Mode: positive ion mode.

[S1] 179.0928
strong (>30%): 137.0824 [C6H9N4+ loss of C2H2O]
medium (5-30%): 95.0605 [C5H7N2+ loss of C3H4N2O] 97.0398 [C4H5N2O+ loss of C4H6N2] 179.0932 [C8H11N4O+ precursor]
weak (<5%): 110.0713 120.0557 138.0665
What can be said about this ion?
The ion is C8H11N4O+. Confidence 0.96. RT 11.8 min.

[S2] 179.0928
strong (>30%): 137.0824 [C6H9N4+ loss of C2H2O]
medium (5-30%): 95.0605 [C5H7N2+ loss of C3H4N2O] 97.0398 [C4H5N2O+ loss of C4H6N2] 179.0932 [C8H11N4O+ precursor]
weak (<5%): 110.0714 120.0558 [C6H6N3+ loss of C2H5NO] 138.0664 [C6H8N3O+ loss of C2H3N]
Identity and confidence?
The ion is C8H11N4O+. Confidence 0.96. RT 12.2 min.

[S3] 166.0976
strong (>30%): 124.0871 [C6H10N3+ loss of C2H2O]
medium (5-30%): 125.0712 [C6H9N2O+ loss of C2H3N] 125.0823 166.0976 [C8H12N3O+ precursor]
weak (<5%): 149.0821
Annotation?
Ion C8H12N3O+, likely [M+H]+ of C8H11N3O; structure open. Class: Organonitrogen compounds. Confidence 0.99. RT 12.2 min.
Structure candidates for C8H11N3O [M+H]+, most likely first: 8% N-(2,5-dimethylpyrimidin-4-yl)acetamide, CC(=O)Nc1nc(C)ncc1C (in silico) | 6% N-(2,6-dimethylpyrimidin-4-yl)acetamide, CC(=O)Nc1cc(C)nc(C)n1 (in silico) | 6% N-(4,6-dimethylpyrimidin-2-yl)acetamide, CC(=O)Nc1nc(C)cc(C)n1 | 80% something else

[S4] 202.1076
strong (>30%): 130.0865 [C6H12NO2+ loss of C3H4O2] 202.1076 [C9H16NO4+ precursor]
medium (5-30%): 144.1021 [C7H14NO2+ loss of C2H2O2]
weak (<5%): 84.0809 156.1022 [C8H14NO2+ loss of CH2O2] 161.0824
What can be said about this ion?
The ion is C9H16NO4+. Class: Carboxylic acids and derivatives. Confidence 1.00. RT 13.0 min.

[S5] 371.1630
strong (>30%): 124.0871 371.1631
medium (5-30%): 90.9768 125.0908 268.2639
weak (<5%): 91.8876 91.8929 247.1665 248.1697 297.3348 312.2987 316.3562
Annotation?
No confident match or formula. RT 13.0 min.

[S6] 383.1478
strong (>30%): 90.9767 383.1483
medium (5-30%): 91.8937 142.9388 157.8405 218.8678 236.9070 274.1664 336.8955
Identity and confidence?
Unassigned. RT 13.0 min.

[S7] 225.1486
strong (>30%): 133.1012 147.1169 [C11H15+ loss of C2H6O3] 151.1119 [C10H15O+ loss of C3H6O2]
medium (5-30%): 91.0542 [C7H7+] 93.0699 [C7H9+] 105.0700 [C8H9+] 109.0649 [C7H9O+] 119.0855 [C9H11+] 151.0757 [C9H11O2+ loss of C4H10O] 165.0910 [C10H13O2+ loss of C3H8O] 175.1120 [C12H15O+ loss of CH6O2] 207.1013 207.1379 [C13H19O2+ loss of H2O] 225.1483 [C13H21O3+ precursor]
What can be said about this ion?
Ion C13H21O3+, likely [M+H]+ of C13H20O3; structure open. Confidence 0.96. RT 13.4 min.
Structure candidates for C13H20O3 [M+H]+, most likely first: 22% Methyl jasmonate, CCC=CCC1C(=O)CCC1CC(=O)OC | 78% something else

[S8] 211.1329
strong (>30%): 133.1013 151.1119 [C10H15O+ (piece *C1CCC(=O)C1CC=CCC)]
medium (5-30%): 91.0544 [C7H7+] 93.0701 [C7H9+] 105.0700 [C8H9+] 107.0856 [C8H11+] 109.0648 [C7H9O+] 137.0600 [C8H9O2+ loss of C4H10O] 147.1169 [C11H15+ loss of CH2O2 + H2O] 151.0759 [C9H11O2+ loss of C3H8O] 155.0706 [C8H11O3+ (piece *CC1C(=O)CCC1CC(=O)O)] 175.1120 [C12H15O+ loss of 2 H2O] 193.1224 [C12H17O2+ loss of H2O] 211.1318 [C12H19O3+ precursor]
Annotation?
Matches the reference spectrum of Jasmonic acid. Formula C12H18O3, ion [M+H]+, structure CCC=CCC1C(=O)CCC1CC(=O)O. RT 13.5 min.

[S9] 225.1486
strong (>30%): 133.1012 147.1169 [C11H15+ loss of C2H6O3] 151.1119 [C10H15O+ loss of C3H6O2]
medium (5-30%): 91.0542 [C7H7+] 93.0700 [C7H9+] 105.0700 [C8H9+] 109.0648 [C7H9O+] 119.0856 [C9H11+] 165.0912 [C10H13O2+ loss of C3H8O] 175.1118 [C12H15O+ loss of CH6O2] 179.1066 [C11H15O2+ loss of C2H6O] 193.1226 [C12H17O2+ loss of CH4O] 207.1379 [C13H19O2+ loss of H2O] 225.1485 [C13H21O3+ precursor]
Best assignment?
Ion C13H21O3+, likely [M+H]+ of C13H20O3; structure open. Confidence 0.96. RT 13.5 min.
Structure candidates for C13H20O3 [M+H]+, most likely first: 22% Methyl jasmonate, CCC=CCC1C(=O)CCC1CC(=O)OC | 78% something else

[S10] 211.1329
strong (>30%): 133.1013 151.1119 [C10H15O+ (piece *C1CCC(=O)C1CC=CCC)]
medium (5-30%): 81.0698 [C6H9+] 91.0543 [C7H7+] 93.0700 [C7H9+] 105.0698 [C8H9+] 109.0649 [C7H9O+] 131.0855 [C10H11+ loss of C2H8O3] 137.0597 [C8H9O2+ loss of C4H10O] 147.1169 [C11H15+ loss of CH2O2 + H2O] 155.0704 [C8H11O3+ (piece *CC1C(=O)CCC1CC(=O)O)] 175.1118 [C12H15O+ loss of 2 H2O] 193.1223 [C12H17O2+ loss of H2O] 211.1322 [C12H19O3+ precursor]
Which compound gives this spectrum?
[M+H]+ of Jasmonic acid (C12H18O3); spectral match. CCC=CCC1C(=O)CCC1CC(=O)O. RT 13.6 min.

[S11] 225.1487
strong (>30%): 105.0700 [C8H9+] 133.1013 147.1169 [C11H15+ loss of C2H6O3] 151.1119 [C10H15O+ loss of C3H6O2]
medium (5-30%): 91.0543 [C7H7+] 93.0700 [C7H9+] 109.0650 [C7H9O+] 119.0857 [C9H11+] 151.0756 [C9H11O2+ loss of C4H10O] 165.0913 [C10H13O2+ loss of C3H8O] 169.0865 [C9H13O3+ loss of C4H8] 175.1118 [C12H15O+ loss of CH6O2] 207.1381 [C13H19O2+ loss of H2O] 225.1489 [C13H21O3+ precursor]
Which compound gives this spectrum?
Ion C13H21O3+, likely [M+H]+ of C13H20O3; structure open. Confidence 0.96. RT 13.6 min.
Structure candidates for C13H20O3 [M+H]+, most likely first: 22% Methyl jasmonate, CCC=CCC1C(=O)CCC1CC(=O)OC | 78% something else

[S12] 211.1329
strong (>30%): 133.1013 151.1119 [C10H15O+ (piece *C1CCC(=O)C1CC=CCC)]
medium (5-30%): 81.0701 [C6H9+] 91.0543 [C7H7+] 93.0700 [C7H9+] 105.0700 [C8H9+] 107.0856 [C8H11+] 109.0650 [C7H9O+] 137.0598 [C8H9O2+ loss of C4H10O] 147.1169 [C11H15+ loss of CH2O2 + H2O] 155.0704 [C8H11O3+ (piece *CC1C(=O)CCC1CC(=O)O)] 175.1117 [C12H15O+ loss of 2 H2O] 193.1225 [C12H17O2+ loss of H2O] 211.1323 [C12H19O3+ precursor]
Best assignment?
Putatively Jasmonic acid (C12H18O3, [M+H]+): CCC=CCC1C(=O)CCC1CC(=O)O. Class: Lipids and lipid-like molecules > Fatty Acyls. RT 13.6 min.

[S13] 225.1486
strong (>30%): 133.1012 147.1169 [C11H15+ loss of C2H6O3] 151.1119 [C10H15O+ loss of C3H6O2]
medium (5-30%): 91.0542 [C7H7+] 93.0700 [C7H9+] 105.0700 [C8H9+] 109.0649 [C7H9O+] 119.0858 [C9H11+] 165.0912 [C10H13O2+ loss of C3H8O] 169.0860 [C9H13O3+ loss of C4H8] 175.1118 [C12H15O+ loss of CH6O2] 193.1226 [C12H17O2+ loss of CH4O] 207.1378 [C13H19O2+ loss of H2O] 225.1481 [C13H21O3+ precursor]
What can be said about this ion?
Ion C13H21O3+, likely [M+H]+ of C13H20O3; structure open. Confidence 0.96. RT 13.7 min.
Structure candidates for C13H20O3 [M+H]+, most likely first: 22% Methyl jasmonate, CCC=CCC1C(=O)CCC1CC(=O)OC | 78% something else

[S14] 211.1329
strong (>30%): 133.1012 151.1119 [C10H15O+ (piece *C1CCC(=O)C1CC=CCC)]
medium (5-30%): 81.0701 [C6H9+] 91.0543 [C7H7+] 93.0700 [C7H9+] 105.0699 [C8H9+] 109.0649 [C7H9O+] 131.0856 [C10H11+ loss of C2H8O3] 137.0600 [C8H9O2+ loss of C4H10O] 147.1169 [C11H15+ loss of CH2O2 + H2O] 155.0704 [C8H11O3+ (piece *CC1C(=O)CCC1CC(=O)O)] 175.1119 [C12H15O+ loss of 2 H2O] 193.1224 [C12H17O2+ loss of H2O] 211.1323 [C12H19O3+ precursor]
What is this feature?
[M+H]+, C12H18O3, CCC=CCC1C(=O)CCC1CC(=O)O, Jasmonic acid [level 2]. (Fatty Acyls). RT 13.7 min.

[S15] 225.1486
strong (>30%): 133.1013 147.1169 [C11H15+ loss of C2H6O3] 151.1119 [C10H15O+ loss of C3H6O2]
medium (5-30%): 91.0542 [C7H7+] 93.0700 [C7H9+] 105.0700 [C8H9+] 109.0649 [C7H9O+] 119.0857 [C9H11+] 165.0912 [C10H13O2+ loss of C3H8O] 169.0861 [C9H13O3+ loss of C4H8] 175.1120 [C12H15O+ loss of CH6O2] 193.1225 [C12H17O2+ loss of CH4O] 207.1381 [C13H19O2+ loss of H2O] 225.1484 [C13H21O3+ precursor]
What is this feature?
Ion C13H21O3+, likely [M+H]+ of C13H20O3; structure open. Confidence 0.96. RT 13.8 min.
Structure candidates for C13H20O3 [M+H]+, most likely first: 22% Methyl jasmonate, CCC=CCC1C(=O)CCC1CC(=O)OC | 78% something else

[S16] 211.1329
strong (>30%): 133.1013 151.1120 [C10H15O+ (piece *C1CCC(=O)C1CC=CCC)]
medium (5-30%): 91.0543 [C7H7+] 93.0700 [C7H9+] 105.0700 [C8H9+] 109.0649 [C7H9O+] 131.0857 [C10H11+ loss of C2H8O3] 137.0600 [C8H9O2+ loss of C4H10O] 147.1170 [C11H15+ loss of CH2O2 + H2O] 151.0759 [C9H11O2+ loss of C3H8O] 155.0704 [C8H11O3+ (piece *CC1C(=O)CCC1CC(=O)O)] 175.1119 [C12H15O+ loss of 2 H2O] 193.1225 [C12H17O2+ loss of H2O] 211.1326 [C12H19O3+ precursor]
What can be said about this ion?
[M+H]+ of Jasmonic acid (C12H18O3); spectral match. CCC=CCC1C(=O)CCC1CC(=O)O. Class: Fatty Acyls. RT 13.8 min.

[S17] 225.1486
strong (>30%): 133.1013 147.1169 [C11H15+ loss of C2H6O3] 151.1119 [C10H15O+ loss of C3H6O2]
medium (5-30%): 91.0543 [C7H7+] 93.0700 [C7H9+] 105.0700 [C8H9+] 109.0649 [C7H9O+] 119.0856 [C9H11+] 165.0911 [C10H13O2+ loss of C3H8O] 169.0862 [C9H13O3+ loss of C4H8] 175.1118 [C12H15O+ loss of CH6O2] 193.1222 [C12H17O2+ loss of CH4O] 207.1380 [C13H19O2+ loss of H2O] 225.1485 [C13H21O3+ precursor]
Best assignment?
Ion C13H21O3+, likely [M+H]+ of C13H20O3; structure open. Confidence 0.96. RT 13.9 min.
Structure candidates for C13H20O3 [M+H]+, most likely first: 22% Methyl jasmonate, CCC=CCC1C(=O)CCC1CC(=O)OC | 78% something else

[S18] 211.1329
strong (>30%): 133.1013 151.1119 [C10H15O+ (piece *C1CCC(=O)C1CC=CCC)]
medium (5-30%): 81.0702 [C6H9+] 91.0543 [C7H7+] 93.0700 [C7H9+] 105.0701 [C8H9+] 107.0856 [C8H11+] 109.0649 [C7H9O+] 137.0598 [C8H9O2+ loss of C4H10O] 147.1170 [C11H15+ loss of CH2O2 + H2O] 155.0705 [C8H11O3+ (piece *CC1C(=O)CCC1CC(=O)O)] 175.1121 [C12H15O+ loss of 2 H2O] 193.1225 [C12H17O2+ loss of H2O] 211.1324 [C12H19O3+ precursor]
What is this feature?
Neutral formula C12H18O3 ([M+H]+); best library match Jasmonic acid, SMILES C1(CC(=O)O)CCC(=O)C1CC=CCC. Class: Lipids and lipid-like molecules > Fatty Acyls. RT 13.9 min.

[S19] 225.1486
strong (>30%): 133.1013 147.1169 [C11H15+ loss of C2H6O3] 151.1119 [C10H15O+ loss of C3H6O2]
medium (5-30%): 91.0543 [C7H7+] 93.0700 [C7H9+] 105.0700 [C8H9+] 109.0649 [C7H9O+] 119.0856 [C9H11+] 165.0912 [C10H13O2+ loss of C3H8O] 169.0858 [C9H13O3+ loss of C4H8] 175.1119 [C12H15O+ loss of CH6O2] 193.1226 [C12H17O2+ loss of CH4O] 207.1382 [C13H19O2+ loss of H2O] 225.1490 [C13H21O3+ precursor]
Annotation?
Ion C13H21O3+, likely [M+H]+ of C13H20O3; structure open. Confidence 0.96. RT 14.0 min.
Structure candidates for C13H20O3 [M+H]+, most likely first: 22% Methyl jasmonate, CCC=CCC1C(=O)CCC1CC(=O)OC | 78% something else

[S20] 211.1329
strong (>30%): 133.1013 151.1119 [C10H15O+ (piece *C1CCC(=O)C1CC=CCC)]
medium (5-30%): 81.0701 [C6H9+] 91.0544 [C7H7+] 93.0700 [C7H9+] 105.0700 [C8H9+] 107.0856 [C8H11+] 109.0649 [C7H9O+] 137.0599 [C8H9O2+ loss of C4H10O] 147.1169 [C11H15+ loss of CH2O2 + H2O] 155.0704 [C8H11O3+ (piece *CC1C(=O)CCC1CC(=O)O)] 175.1121 [C12H15O+ loss of 2 H2O] 193.1225 [C12H17O2+ loss of H2O] 211.1326 [C12H19O3+ precursor]
Annotation?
Jasmonic acid, C12H18O3, [M+H]+, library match (level 2). SMILES CCC=CCC1C(=O)CCC1CC(=O)O. Compound class: Lipids and lipid-like molecules > Fatty Acyls. RT 14.0 min.

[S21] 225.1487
strong (>30%): 133.1013 147.1170 [C11H15+ loss of C2H6O3] 151.1119 [C10H15O+ loss of C3H6O2]
medium (5-30%): 91.0544 [C7H7+] 93.0701 [C7H9+] 105.0700 [C8H9+] 109.0650 [C7H9O+] 119.0858 [C9H11+] 165.0913 [C10H13O2+ loss of C3H8O] 169.0859 [C9H13O3+ loss of C4H8] 175.1120 [C12H15O+ loss of CH6O2] 193.1225 [C12H17O2+ loss of CH4O] 207.1383 [C13H19O2+ loss of H2O] 225.1486 [C13H21O3+ precursor]
Which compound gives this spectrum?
Ion C13H21O3+, likely [M+H]+ of C13H20O3; structure open. Confidence 0.96. RT 14.1 min.
Structure candidates for C13H20O3 [M+H]+, most likely first: 22% Methyl jasmonate, CCC=CCC1C(=O)CCC1CC(=O)OC | 78% something else

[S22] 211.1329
strong (>30%): 133.1013 151.1119 [C10H15O+ (piece *C1CCC(=O)C1CC=CCC)]
medium (5-30%): 91.0543 [C7H7+] 93.0700 [C7H9+] 105.0700 [C8H9+] 107.0855 [C8H11+] 109.0649 [C7H9O+] 137.0599 [C8H9O2+ loss of C4H10O] 147.1170 [C11H15+ loss of CH2O2 + H2O] 151.0757 [C9H11O2+ loss of C3H8O] 155.0704 [C8H11O3+ (piece *CC1C(=O)CCC1CC(=O)O)] 175.1120 [C12H15O+ loss of 2 H2O] 193.1225 [C12H17O2+ loss of H2O] 211.1327 [C12H19O3+ precursor]
Annotation?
[M+H]+, C12H18O3, CCC=CCC1C(=O)CCC1CC(=O)O, Jasmonic acid [level 2]. RT 14.1 min.

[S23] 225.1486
strong (>30%): 133.1013 147.1169 [C11H15+ loss of C2H6O3] 151.1119 [C10H15O+ loss of C3H6O2]
medium (5-30%): 81.0701 [C6H9+] 91.0543 [C7H7+] 93.0700 [C7H9+] 105.0700 [C8H9+] 109.0650 [C7H9O+] 119.0856 [C9H11+] 165.0912 [C10H13O2+ loss of C3H8O] 169.0861 [C9H13O3+ loss of C4H8] 175.1119 [C12H15O+ loss of CH6O2] 207.1382 [C13H19O2+ loss of H2O] 225.1493 [C13H21O3+ precursor]
Annotation?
Ion C13H21O3+, likely [M+H]+ of C13H20O3; structure open. Confidence 0.96. RT 14.1 min.
Structure candidates for C13H20O3 [M+H]+, most likely first: 22% Methyl jasmonate, CCC=CCC1C(=O)CCC1CC(=O)OC | 78% something else

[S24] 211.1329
strong (>30%): 133.1013 151.1119 [C10H15O+ (piece *C1CCC(=O)C1CC=CCC)]
medium (5-30%): 81.0701 [C6H9+] 91.0543 [C7H7+] 93.0700 [C7H9+] 105.0700 [C8H9+] 109.0649 [C7H9O+] 137.0598 [C8H9O2+ loss of C4H10O] 147.1169 [C11H15+ loss of CH2O2 + H2O] 151.0758 [C9H11O2+ loss of C3H8O] 155.0704 [C8H11O3+ (piece *CC1C(=O)CCC1CC(=O)O)] 175.1116 [C12H15O+ loss of 2 H2O] 193.1225 [C12H17O2+ loss of H2O] 211.1324 [C12H19O3+ precursor]
Which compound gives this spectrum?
Putatively Jasmonic acid (C12H18O3, [M+H]+): CCC=CCC1C(=O)CCC1CC(=O)O. Class: Lipids and lipid-like molecules > Fatty Acyls. RT 14.2 min.

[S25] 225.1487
strong (>30%): 133.1013 147.1169 [C11H15+ loss of C2H6O3] 151.1119 [C10H15O+ loss of C3H6O2]
medium (5-30%): 91.0543 [C7H7+] 93.0700 [C7H9+] 105.0700 [C8H9+] 109.0649 [C7H9O+] 119.0856 [C9H11+] 165.0910 [C10H13O2+ loss of C3H8O] 165.1273 [C11H17O+ loss of C2H4O2] 175.1120 [C12H15O+ loss of CH6O2] 193.1226 [C12H17O2+ loss of CH4O] 207.1381 [C13H19O2+ loss of H2O] 225.1490 [C13H21O3+ precursor]
Annotation?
Ion C13H21O3+, likely [M+H]+ of C13H20O3; structure open. Confidence 0.96. RT 14.2 min.
Structure candidates for C13H20O3 [M+H]+, most likely first: 22% Methyl jasmonate, CCC=CCC1C(=O)CCC1CC(=O)OC | 78% something else

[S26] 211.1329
strong (>30%): 133.1012 151.1119 [C10H15O+ (piece *C1CCC(=O)C1CC=CCC)]
medium (5-30%): 81.0702 [C6H9+] 91.0543 [C7H7+] 93.0700 [C7H9+] 105.0700 [C8H9+] 109.0650 [C7H9O+] 131.0856 [C10H11+ loss of C2H8O3] 137.0597 [C8H9O2+ loss of C4H10O] 147.1169 [C11H15+ loss of CH2O2 + H2O] 155.0703 [C8H11O3+ (piece *CC1C(=O)CCC1CC(=O)O)] 175.1119 [C12H15O+ loss of 2 H2O] 193.1223 [C12H17O2+ loss of H2O] 211.1326 [C12H19O3+ precursor]
What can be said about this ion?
[M+H]+ of Jasmonic acid (C12H18O3); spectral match. O=C(O)CC1CCC(=O)C1CC=CCC. Compound class: Lipids and lipid-like molecules / Fatty Acyls. RT 14.3 min.

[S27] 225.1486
strong (>30%): 133.1013 147.1169 [C11H15+ loss of C2H6O3] 151.1119 [C10H15O+ loss of C3H6O2]
medium (5-30%): 91.0543 [C7H7+] 93.0700 [C7H9+] 105.0700 [C8H9+] 109.0649 [C7H9O+] 119.0855 [C9H11+] 165.0910 [C10H13O2+ loss of C3H8O] 169.0859 [C9H13O3+ loss of C4H8] 175.1117 [C12H15O+ loss of CH6O2] 193.1224 [C12H17O2+ loss of CH4O] 207.1380 [C13H19O2+ loss of H2O] 225.1486 [C13H21O3+ precursor]
Identity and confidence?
Ion C13H21O3+, likely [M+H]+ of C13H20O3; structure open. Confidence 0.96. RT 14.3 min.
Structure candidates for C13H20O3 [M+H]+, most likely first: 22% Methyl jasmonate, CCC=CCC1C(=O)CCC1CC(=O)OC | 78% something else

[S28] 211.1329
strong (>30%): 133.1013 151.1120 [C10H15O+ (piece *C1CCC(=O)C1CC=CCC)]
medium (5-30%): 81.0701 [C6H9+] 91.0543 [C7H7+] 93.0700 [C7H9+] 105.0700 [C8H9+] 107.0856 [C8H11+] 109.0650 [C7H9O+] 137.0599 [C8H9O2+ loss of C4H10O] 147.1170 [C11H15+ loss of CH2O2 + H2O] 155.0705 [C8H11O3+ (piece *CC1C(=O)CCC1CC(=O)O)] 175.1120 [C12H15O+ loss of 2 H2O] 193.1225 [C12H17O2+ loss of H2O] 211.1324 [C12H19O3+ precursor]
Best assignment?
Jasmonic acid, C12H18O3, [M+H]+, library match (level 2). SMILES CCC=CCC1C(=O)CCC1CC(=O)O. RT 14.4 min.

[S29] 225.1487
strong (>30%): 133.1013 147.1169 [C11H15+ loss of C2H6O3] 151.1119 [C10H15O+ loss of C3H6O2]
medium (5-30%): 91.0543 [C7H7+] 93.0701 [C7H9+] 105.0700 [C8H9+] 109.0649 [C7H9O+] 119.0856 [C9H11+] 165.0913 [C10H13O2+ loss of C3H8O] 169.0864 [C9H13O3+ loss of C4H8] 175.1120 [C12H15O+ loss of CH6O2] 193.1225 [C12H17O2+ loss of CH4O] 207.1382 [C13H19O2+ loss of H2O] 225.1486 [C13H21O3+ precursor]
What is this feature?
Ion C13H21O3+, likely [M+H]+ of C13H20O3; structure open. Confidence 0.96. RT 14.4 min.
Structure candidates for C13H20O3 [M+H]+, most likely first: 22% Methyl jasmonate, CCC=CCC1C(=O)CCC1CC(=O)OC | 78% something else

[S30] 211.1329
strong (>30%): 133.1013 151.1119 [C10H15O+ (piece *C1CCC(=O)C1CC=CCC)]
medium (5-30%): 91.0543 [C7H7+] 93.0700 [C7H9+] 105.0700 [C8H9+] 109.0649 [C7H9O+] 131.0858 [C10H11+ loss of C2H8O3] 137.0599 [C8H9O2+ loss of C4H10O] 147.1170 [C11H15+ loss of CH2O2 + H2O] 151.0757 [C9H11O2+ loss of C3H8O] 155.0705 [C8H11O3+ (piece *CC1C(=O)CCC1CC(=O)O)] 175.1120 [C12H15O+ loss of 2 H2O] 193.1226 [C12H17O2+ loss of H2O] 211.1322 [C12H19O3+ precursor]
What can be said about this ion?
Jasmonic acid, C12H18O3, [M+H]+, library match (level 2). SMILES C1(=O)CCC(CC(=O)O)C1CC=CCC. Compound class: Lipids and lipid-like molecules / Fatty Acyls. RT 14.4 min.

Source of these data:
Source given for the study: Ocean Environmental Samples
MS platform: Q Exactive
Study design: Ocean environmental samples from a CCE P2107 cruise were analysed by LC-MS on a Q Exactive, with domoic acid and related toxin standards.
This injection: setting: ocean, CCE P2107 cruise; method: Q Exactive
Project: 220420 CCEP2107JA EnvMetabOrbi
Tags: Ocean
